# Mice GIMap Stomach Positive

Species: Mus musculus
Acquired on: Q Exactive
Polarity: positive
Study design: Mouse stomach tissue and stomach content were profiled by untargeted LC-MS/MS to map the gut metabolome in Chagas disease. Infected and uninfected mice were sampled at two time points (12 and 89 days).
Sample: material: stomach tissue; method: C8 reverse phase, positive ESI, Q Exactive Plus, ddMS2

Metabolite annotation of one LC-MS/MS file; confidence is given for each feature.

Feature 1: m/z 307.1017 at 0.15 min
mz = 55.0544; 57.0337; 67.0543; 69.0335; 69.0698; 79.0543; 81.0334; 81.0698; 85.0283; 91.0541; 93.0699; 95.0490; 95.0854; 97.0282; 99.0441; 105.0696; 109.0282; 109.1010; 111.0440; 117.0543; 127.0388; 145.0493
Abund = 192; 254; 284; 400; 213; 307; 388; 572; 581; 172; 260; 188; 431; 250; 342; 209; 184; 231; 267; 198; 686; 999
ion = C4H7+; C3H5O+; C5H7+; C4H5O+; C5H9+; C6H7+; C5H5O+; C6H9+; C4H5O2+; C7H7+; C7H9+; C6H7O+; C7H11+; C5H5O2+; C5H7O2+; C8H9+; C6H5O2+; C8H13+; C6H7O2+; C5H9O3+; C6H7O3+; C6H9O4+
Assignment: The ion is C12H19O9+. Confidence 0.97.

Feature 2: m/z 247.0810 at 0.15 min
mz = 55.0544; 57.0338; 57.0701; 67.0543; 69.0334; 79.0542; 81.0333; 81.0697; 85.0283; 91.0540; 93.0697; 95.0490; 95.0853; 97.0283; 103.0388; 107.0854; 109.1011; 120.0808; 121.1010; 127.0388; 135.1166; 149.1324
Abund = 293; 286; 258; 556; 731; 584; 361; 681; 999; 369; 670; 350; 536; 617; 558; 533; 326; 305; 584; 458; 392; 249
ion = C4H7+; C3H5O+; C4H9+; C5H7+; C4H5O+; C6H7+; C5H5O+; C6H9+; C4H5O2+; C7H7+; C7H9+; C6H7O+; C7H11+; C5H5O2+; C4H7O3+; C8H11+; -; -; -; C6H7O3+; -; -
Assignment: Formula only (level 4): C10H14O7, [M+H]+.

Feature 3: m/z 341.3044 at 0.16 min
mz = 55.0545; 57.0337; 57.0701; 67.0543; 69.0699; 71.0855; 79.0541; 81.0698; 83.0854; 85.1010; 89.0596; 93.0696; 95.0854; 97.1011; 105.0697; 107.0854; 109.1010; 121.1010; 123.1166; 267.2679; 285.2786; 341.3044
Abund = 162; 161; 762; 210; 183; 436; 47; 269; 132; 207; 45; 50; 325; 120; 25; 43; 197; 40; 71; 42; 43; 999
ion = C4H7+; C3H5O+; C4H9+; C5H7+; C5H9+; C5H11+; C6H7+; C6H9+; C6H11+; C6H13+; -; C7H9+; C7H11+; C7H13+; -; C8H11+; C8H13+; C9H13+; C9H15+; C18H35O+; C18H37O2+; precursor
Assignment: [M+H-H2O]+ of MG 18:0, C21H42O4. Confidence 0.91.

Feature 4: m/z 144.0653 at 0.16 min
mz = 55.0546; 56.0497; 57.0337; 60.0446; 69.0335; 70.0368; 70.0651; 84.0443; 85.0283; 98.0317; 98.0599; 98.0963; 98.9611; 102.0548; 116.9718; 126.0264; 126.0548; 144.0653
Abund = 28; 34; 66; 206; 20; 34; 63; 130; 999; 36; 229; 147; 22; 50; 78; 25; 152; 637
ion = -; -; C3H5O+; C2H6NO+; -; -; C4H8N+; C4H6NO+; C4H5O2+; -; C5H8NO+; -; -; C4H8NO2+; -; -; C6H8NO2+; precursor
Assignment: The ion is C6H10NO3+. Confidence 1.00.

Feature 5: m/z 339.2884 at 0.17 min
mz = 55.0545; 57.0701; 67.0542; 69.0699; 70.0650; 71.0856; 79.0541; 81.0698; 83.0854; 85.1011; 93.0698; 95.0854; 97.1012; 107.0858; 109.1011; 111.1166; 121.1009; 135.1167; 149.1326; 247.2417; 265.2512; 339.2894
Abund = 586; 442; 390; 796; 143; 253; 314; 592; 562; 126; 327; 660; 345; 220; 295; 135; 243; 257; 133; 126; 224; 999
ion = C4H7+; C4H9+; C5H7+; C5H9+; -; C5H11+; C6H7+; C6H9+; C6H11+; C6H13+; C7H9+; C7H11+; C7H13+; C8H11+; C8H13+; C8H15+; C9H13+; C10H15+; C11H17+; C18H31+; C18H33O+; precursor
Assignment: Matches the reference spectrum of MG 18:1: C21H40O4, ion [M+H-H2O]+.

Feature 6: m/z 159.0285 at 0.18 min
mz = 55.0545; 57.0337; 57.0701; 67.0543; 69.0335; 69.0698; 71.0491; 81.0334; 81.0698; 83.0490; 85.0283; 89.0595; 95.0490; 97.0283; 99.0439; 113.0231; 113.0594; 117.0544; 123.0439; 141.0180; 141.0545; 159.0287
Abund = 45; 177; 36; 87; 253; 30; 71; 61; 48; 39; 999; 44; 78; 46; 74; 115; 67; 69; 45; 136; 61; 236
ion = -; C3H5O+; -; -; C4H5O+; -; C4H7O+; C5H5O+; -; -; C4H5O2+; -; -; C5H5O2+; -; C5H5O3+; -; -; -; C6H5O4+; -; precursor
Assignment: The ion is C6H7O5+. Confidence 0.98.
Structure candidates, most likely first: Ascorbic acid, O=C1OC(C(O)CO)C(O)=C1O as [M+H-H2O]+, p=13%; 3,4,5-trihydroxy-2-(hydroxymethyl)-2,3-dihydropyran-6-one, O=C1OC(CO)C(O)C(O)=C1O as [M+H-H2O]+, p=6%; 3,4-bis(hydroxymethyl)furan-2,5-dione, O=C1OC(=O)C(CO)=C1CO as [M+H]+, p=4%; 3,4,5-trihydroxy-2,7-dioxabicyclo[4.2.0]octan-8-one, O=C1OC2C1OC(O)C(O)C2O as [M+H-H2O]+, p=3%; not listed, p=74%

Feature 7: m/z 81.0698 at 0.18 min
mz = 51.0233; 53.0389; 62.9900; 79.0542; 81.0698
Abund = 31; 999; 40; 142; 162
ion = -; C4H5+; -; -; precursor
Assignment: The ion is C6H9+. Confidence 0.96.

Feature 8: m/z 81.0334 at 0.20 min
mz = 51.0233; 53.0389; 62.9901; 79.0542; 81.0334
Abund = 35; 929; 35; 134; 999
ion = -; C4H5+; -; -; precursor
Assignment: The ion is C5H5O+. Confidence 0.97.

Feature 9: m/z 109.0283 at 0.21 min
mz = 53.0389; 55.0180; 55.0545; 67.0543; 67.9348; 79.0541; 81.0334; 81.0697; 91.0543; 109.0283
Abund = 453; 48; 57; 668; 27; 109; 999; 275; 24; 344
ion = C4H5+; C3H3O+; -; -; -; -; C5H5O+; -; -; precursor
Assignment: The ion is C6H5O2+. Confidence 1.00.
Structure candidates, most likely first: 5-Hydroxymethyl-2-furancarboxaldehyde, O=Cc1ccc(CO)o1 as [M+H-H2O]+, p=14%; 1,4-benzoquinone, O=C1C=CC(=O)C=C1 as [M+H]+, p=4%; not listed, p=82%

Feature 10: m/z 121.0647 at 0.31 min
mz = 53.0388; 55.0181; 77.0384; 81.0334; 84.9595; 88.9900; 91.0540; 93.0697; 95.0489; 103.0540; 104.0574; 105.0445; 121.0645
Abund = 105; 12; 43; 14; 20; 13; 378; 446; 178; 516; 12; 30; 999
ion = C4H5+; -; C6H5+; -; -; -; C7H7+; C7H9+; C6H7O+; C8H7+; -; -; precursor
Assignment: The ion is C8H9O+. May be an in-source fragment. Confidence 1.00.

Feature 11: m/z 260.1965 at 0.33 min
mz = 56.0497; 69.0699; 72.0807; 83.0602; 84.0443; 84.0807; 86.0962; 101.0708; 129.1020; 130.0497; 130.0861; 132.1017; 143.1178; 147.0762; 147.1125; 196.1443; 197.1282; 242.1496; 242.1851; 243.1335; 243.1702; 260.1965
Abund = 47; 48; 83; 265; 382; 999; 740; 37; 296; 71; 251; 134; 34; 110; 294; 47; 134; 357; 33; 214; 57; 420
ion = C3H6N+; C5H9+; C4H10N+; -; C4H6NO+; C5H10N+; C5H12N+; C4H9N2O+; C6H13N2O+; C5H8NO3+; C6H12NO2+; C6H14NO2+; C7H15N2O+; C5H11N2O3+; C6H15N2O2+; -; -; -; C12H24N3O2+; -; C12H23N2O3+; precursor
Assignment: [M+H]+ of C12H25N3O3. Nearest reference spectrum Lysyl-Isoleucine, CCC(C)C(NC(=O)C(N)CCCCN)C(=O)O; the fit is partial, so an isomer is as likely. Alternative with the same formula: isoleucyl-lysine (CCC(C)C(N)C(=O)NC(CCCCN)C(=O)O).

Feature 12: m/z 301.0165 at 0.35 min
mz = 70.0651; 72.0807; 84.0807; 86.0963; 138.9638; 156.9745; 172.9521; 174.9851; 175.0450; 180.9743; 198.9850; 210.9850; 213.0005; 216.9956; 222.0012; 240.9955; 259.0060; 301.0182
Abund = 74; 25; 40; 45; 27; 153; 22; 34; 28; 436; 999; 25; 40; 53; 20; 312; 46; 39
ion = -; -; -; -; -; -; -; -; -; -; -; -; -; -; -; -; C13H7O4S+; precursor
Assignment: The ion is C15H9O5S+. May be an in-source fragment. Confidence 0.96.

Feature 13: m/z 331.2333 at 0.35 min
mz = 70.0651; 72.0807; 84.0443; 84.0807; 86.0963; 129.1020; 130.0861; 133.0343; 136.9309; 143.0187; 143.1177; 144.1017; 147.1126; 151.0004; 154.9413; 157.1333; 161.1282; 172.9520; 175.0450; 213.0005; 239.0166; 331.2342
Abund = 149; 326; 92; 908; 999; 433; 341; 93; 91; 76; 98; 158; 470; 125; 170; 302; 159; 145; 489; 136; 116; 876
ion = C4H8N+; C4H10N+; C4H6NO+; C5H10N+; C5H12N+; C6H13N2O+; C6H12NO2+; -; -; -; C7H15N2O+; C7H14NO2+; C6H15N2O2+; -; -; C8H17N2O+; C7H17N2O2+; -; C4H7N4O4+; -; -; precursor
Assignment: Likely formula C15H30N4O4 ([M+H]+, ion C15H31N4O4+). Confidence 0.99.
Structure candidates for C15H30N4O4 [M+H]+, most likely first: alanylisoleucyllysine, CCC(C)C(NC(=O)C(C)N)C(=O)NC(CCCCN)C(=O)O, p=7%; isoleucylalanyllysine, CCC(C)C(N)C(=O)NC(C)C(=O)NC(CCCCN)C(=O)O, p=7%; alanylleucyllysine, CC(C)CC(NC(=O)C(C)N)C(=O)NC(CCCCN)C(=O)O, p=5%; not listed, p=81%

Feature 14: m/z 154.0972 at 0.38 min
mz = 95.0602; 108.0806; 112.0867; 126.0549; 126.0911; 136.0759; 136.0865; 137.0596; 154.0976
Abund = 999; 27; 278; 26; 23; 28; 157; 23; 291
ion = C5H7N2+; -; C5H10N3+; -; -; -; C7H10N3+; -; precursor
Assignment: Putatively N-Acetylhistamine (C7H11N3O, [M+H]+): CC(O)=NCCc1cnc[nH]1 Stereochemistry is not determined. Belongs to Organic acids and derivatives > Carboxylic acids and derivatives.

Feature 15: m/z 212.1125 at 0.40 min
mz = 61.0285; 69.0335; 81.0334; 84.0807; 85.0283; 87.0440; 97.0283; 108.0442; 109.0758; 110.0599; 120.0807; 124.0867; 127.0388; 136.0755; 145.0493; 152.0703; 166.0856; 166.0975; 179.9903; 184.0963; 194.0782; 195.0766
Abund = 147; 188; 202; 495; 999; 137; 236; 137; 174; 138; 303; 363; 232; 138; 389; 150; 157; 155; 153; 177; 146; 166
ion = C2H5O2+; C4H5O+; C5H5O+; -; C4H5O2+; C4H7O2+; C5H5O2+; -; -; -; -; -; C6H7O3+; -; C6H9O4+; -; -; -; -; -; -; -
Assignment: The ion is C7H18NO6+. Likely class: Organooxygen compounds. Confidence 1.00.

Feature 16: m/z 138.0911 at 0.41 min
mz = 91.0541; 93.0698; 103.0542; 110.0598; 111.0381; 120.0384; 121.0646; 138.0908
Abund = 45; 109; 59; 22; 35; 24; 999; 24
ion = C7H7+; C7H9+; C8H7+; -; -; -; C8H9O+; precursor
Assignment: The ion is C8H12NO+. Likely class: Benzene and substituted derivatives. Confidence 1.00.

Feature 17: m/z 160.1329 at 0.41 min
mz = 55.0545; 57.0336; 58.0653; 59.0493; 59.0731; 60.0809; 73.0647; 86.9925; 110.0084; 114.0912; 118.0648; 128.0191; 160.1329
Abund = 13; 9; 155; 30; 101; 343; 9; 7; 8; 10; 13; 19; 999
ion = -; -; C3H8N+; C3H7O+; -; C3H10N+; -; -; -; -; -; -; precursor
Assignment: The ion is C8H18NO2+. Confidence 1.00.

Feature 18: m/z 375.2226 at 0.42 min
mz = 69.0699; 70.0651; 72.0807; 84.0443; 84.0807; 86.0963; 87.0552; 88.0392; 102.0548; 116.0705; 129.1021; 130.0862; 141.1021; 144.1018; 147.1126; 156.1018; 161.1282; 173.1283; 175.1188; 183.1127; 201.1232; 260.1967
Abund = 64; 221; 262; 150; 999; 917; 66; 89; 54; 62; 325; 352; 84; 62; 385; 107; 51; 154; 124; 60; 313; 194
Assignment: Unknown.

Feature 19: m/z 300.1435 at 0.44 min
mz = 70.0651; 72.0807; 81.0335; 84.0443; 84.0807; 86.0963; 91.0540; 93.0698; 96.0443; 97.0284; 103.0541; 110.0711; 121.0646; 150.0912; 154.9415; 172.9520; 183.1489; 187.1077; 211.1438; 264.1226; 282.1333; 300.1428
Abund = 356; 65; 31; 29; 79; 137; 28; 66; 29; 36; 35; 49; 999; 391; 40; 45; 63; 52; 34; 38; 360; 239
ion = C4H8N+; C4H10N+; -; -; C5H10N+; C5H12N+; -; C7H9+; -; -; -; -; C8H9O+; C9H12NO+; -; -; -; -; -; -; C14H20NO5+; precursor
Assignment: Likely formula C14H21NO6 ([M+H]+, ion C14H22NO6+). Confidence 0.98.

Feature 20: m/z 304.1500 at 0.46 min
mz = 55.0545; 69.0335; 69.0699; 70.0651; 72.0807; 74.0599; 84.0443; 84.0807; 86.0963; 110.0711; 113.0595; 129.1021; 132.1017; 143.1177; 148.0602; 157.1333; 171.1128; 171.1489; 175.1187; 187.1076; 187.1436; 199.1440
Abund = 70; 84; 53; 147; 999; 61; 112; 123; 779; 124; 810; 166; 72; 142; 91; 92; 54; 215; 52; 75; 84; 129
ion = C4H7+; C4H5O+; C5H9+; C4H8N+; C4H10N+; C3H8NO+; C4H6NO+; C5H10N+; C5H12N+; C5H8N3+; C6H9O2+; C6H13N2O+; C6H14NO2+; C7H15N2O+; C5H10NO4+; C8H17N2O+; C8H15N2O2+; C9H19N2O+; -; C8H15N2O3+; C9H19N2O2+; C10H19N2O2+
Assignment: Likely formula C12H21N3O6 ([M+H]+, ion C12H22N3O6+). Confidence 0.95.
Structure candidates for C12H21N3O6 [M+H]+, most likely first: Gly-Asp-Ile, CCC(C)C(NC(=O)C(CC(=O)O)NC(=O)CN)C(=O)O, p=8%; Gly-Asp-Leu, CC(C)CC(NC(=O)C(CC(=O)O)NC(=O)CN)C(=O)O, p=5%; not listed, p=87%

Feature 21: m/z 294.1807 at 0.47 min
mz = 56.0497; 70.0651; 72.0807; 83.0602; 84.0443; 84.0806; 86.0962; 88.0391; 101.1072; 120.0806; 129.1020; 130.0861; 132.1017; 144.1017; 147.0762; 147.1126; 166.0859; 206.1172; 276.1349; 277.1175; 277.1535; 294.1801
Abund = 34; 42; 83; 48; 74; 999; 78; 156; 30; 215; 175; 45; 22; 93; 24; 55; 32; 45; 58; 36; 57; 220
ion = -; C4H8N+; C4H10N+; C4H7N2+; C4H6NO+; C5H10N+; C5H12N+; C3H6NO2+; -; C8H10N+; C6H13N2O+; C6H12NO2+; -; C7H14NO2+; -; C6H15N2O2+; -; C12H16NO2+; -; -; C15H21N2O3+; precursor
Assignment: The ion is C15H24N3O3+. Confidence 0.99.

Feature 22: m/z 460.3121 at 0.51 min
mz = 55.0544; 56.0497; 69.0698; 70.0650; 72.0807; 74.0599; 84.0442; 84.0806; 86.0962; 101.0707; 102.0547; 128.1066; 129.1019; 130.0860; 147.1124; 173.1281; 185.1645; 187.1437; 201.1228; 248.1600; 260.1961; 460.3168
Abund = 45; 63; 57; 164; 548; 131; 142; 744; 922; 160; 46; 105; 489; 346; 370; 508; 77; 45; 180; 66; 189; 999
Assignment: Not annotated.

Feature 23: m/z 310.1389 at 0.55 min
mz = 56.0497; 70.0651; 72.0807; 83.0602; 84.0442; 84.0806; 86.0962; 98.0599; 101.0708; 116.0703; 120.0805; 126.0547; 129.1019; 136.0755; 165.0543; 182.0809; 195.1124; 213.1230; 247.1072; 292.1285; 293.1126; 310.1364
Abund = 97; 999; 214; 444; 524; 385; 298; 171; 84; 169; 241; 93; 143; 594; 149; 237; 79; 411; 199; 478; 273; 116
ion = C3H6N+; C4H8N+; C4H10N+; C4H7N2+; C4H6NO+; C5H10N+; C5H12N+; C5H8NO+; C4H9N2O+; C5H10NO2+; C8H10N+; C6H8NO2+; C6H13N2O+; C8H10NO+; C9H9O3+; C9H12NO3+; C10H15N2O2+; C10H17N2O3+; C13H15N2O3+; C14H18N3O4+; C14H17N2O5+; precursor
Assignment: Likely formula C14H19N3O5 ([M+H]+, ion C14H20N3O5+). Likely class: Carboxylic acids and derivatives. Confidence 0.95.
Structure candidates for C14H19N3O5 [M+H]+, most likely first: Gln-Tyr, NC(=O)CCC(N)C(=O)NC(Cc1ccc(O)cc1)C(=O)O, p=52%; not listed, p=48%

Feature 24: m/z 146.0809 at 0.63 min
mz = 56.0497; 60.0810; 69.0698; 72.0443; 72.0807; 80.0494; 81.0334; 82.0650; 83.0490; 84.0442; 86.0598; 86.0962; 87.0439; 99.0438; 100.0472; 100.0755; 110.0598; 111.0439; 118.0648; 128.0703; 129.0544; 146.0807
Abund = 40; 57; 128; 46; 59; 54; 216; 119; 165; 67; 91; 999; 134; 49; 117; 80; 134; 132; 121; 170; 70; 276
ion = -; C3H10N+; C5H9+; C3H6NO+; C4H10N+; C5H6N+; C5H5O+; C5H8N+; C5H7O+; C4H6NO+; C4H8NO+; -; C4H7O2+; C5H7O2+; -; C5H10NO+; C6H8NO+; C6H7O2+; -; C6H10NO2+; C6H9O3+; precursor
Assignment: Tentative composition C6H12NO3+. Confidence 0.78.

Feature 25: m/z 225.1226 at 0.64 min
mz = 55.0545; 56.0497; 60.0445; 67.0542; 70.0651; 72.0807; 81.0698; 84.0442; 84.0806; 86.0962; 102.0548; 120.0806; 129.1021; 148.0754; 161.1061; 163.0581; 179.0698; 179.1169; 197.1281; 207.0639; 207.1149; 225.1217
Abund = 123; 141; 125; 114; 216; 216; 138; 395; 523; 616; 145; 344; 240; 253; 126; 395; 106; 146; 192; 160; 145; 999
ion = C4H7+; C3H6N+; C2H6NO+; C5H7+; C4H8N+; C4H10N+; C6H9+; C4H6NO+; C5H10N+; C5H12N+; C4H8NO2+; C8H10N+; C6H13N2O+; C9H10NO+; C10H13N2+; -; C10H11O3+; C10H15N2O+; C10H17N2O2+; -; -; precursor
Assignment: The ion is C11H17N2O3+. Confidence 0.94.
